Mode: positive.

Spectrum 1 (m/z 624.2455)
strong (>30%): 624.2454 [precursor]
medium (5-30%): 528.1955 527.1928 [C24H32N4NaO6S+] 481.1875 [C23H30N4NaO4S+] 382.1724 380.1243 285.1203
weak (<5%): 529.1938 509.1808 482.1901 381.1268 362.1120 283.0717 265.0613 198.0524 [C10H9NNaO2+] 188.0680 [C9H11NNaO2+] 138.0523 [C5H9NNaO2+] 116.0708 [C5H10NO2+]
Best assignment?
C29H39N5NaO7S+; most likely C29H39N5O7S as [M+Na]+. No structure assigned. tR 2.2 min.
Structure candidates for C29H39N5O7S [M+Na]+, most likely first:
  CSCCC(NC(=O)C1CCC(=O)N1)C(=O)N1CCCC1C(=O)NC(Cc1ccccc1)C(=O)N1CCCC1C(=O)O (in silico) (0.15)
  not listed (0.85)

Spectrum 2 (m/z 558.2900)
strong (>30%): 558.2896 [precursor] 445.2047 [C20H30N4NaO6+] 360.1912 [C19H26N3O4+] 263.1388 [C14H19N2O3+] 229.1581 [C16H21O+] 200.1392 [C9H18N3O2+] 130.0654 [C9H8N+] 116.0708 [C5H10NO2+] 86.0969 [C5H12N+]
medium (5-30%): 348.1566 245.1317 [C19H17+] 235.1065 [C10H13N5O2+•] 155.1190 133.0876 120.0821 89.0610 87.0454 84.0821
Best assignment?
C26H41N5NaO7+; most likely C26H41N5O7 as [M+Na]+. No structure assigned. Another ion of the same compound would help confirm this. tR 2.2 min.

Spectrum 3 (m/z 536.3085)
strong (>30%): 326.2068 [C16H28N3O4+] 229.1544 [C11H21N2O3+]
medium (5-30%): 327.2098 230.1578 195.1127 [C10H15N2O2+] 183.1127 [C9H15N2O2+] 126.0550 [C6H8NO2+] 116.0709 [C5H10NO2+] 98.0605 [C5H8NO+] 86.0969 [C5H12N+]
weak (<5%): 308.1599
What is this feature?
C26H42N5O7+; most likely C26H41N5O7 as [M+H]+. No structure assigned. tR 2.2 min.
Structure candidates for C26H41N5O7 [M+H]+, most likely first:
  CCC(C)C(NC(=O)C1CCCN1C(=O)C1CCCN1C(=O)C(NC(=O)C1CCC(=O)N1)C(C)C)C(=O)O (in silico) (0.10)
  CC(C)CC(NC(=O)C1CCCN1C(=O)C1CCCN1C(=O)C(NC(=O)C1CCC(=O)N1)C(C)C)C(=O)O (in silico) (0.06)
  not listed (0.84)

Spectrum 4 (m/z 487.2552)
strong (>30%): 120.0809 [C8H10N+] 116.0708 [C5H10NO2+] 86.0969 [C5H12N+]
medium (5-30%): 262.1627 261.1594 [C15H21N2O2+] 233.1648 [C14H21N2O+] 231.1122 [C13H15N2O2+] 229.1546 [C11H21N2O3+] 227.1751 [C12H23N2O2+] 117.0743
weak (<5%): 487.2578 [precursor] 188.1461
What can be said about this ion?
Composition C25H35N4O6+; not identified further. tR 2.2 min.

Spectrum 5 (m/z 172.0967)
strong (>30%): 87.0445 [C4H7O2+]
medium (5-30%): 172.0966 [precursor] 88.0478
weak (<5%): 155.0702 150.0140 111.0442 86.0605
Identity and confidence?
Composition C8H14NO3+; not identified further. tR 2.2 min.

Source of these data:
Source: Rothia sp.
MS platform: Q-Exactive
Preparation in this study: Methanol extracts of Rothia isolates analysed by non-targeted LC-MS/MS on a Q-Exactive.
Strain: isolate 4
Extract: methanol
Dataset: Rothia Isolates
Repository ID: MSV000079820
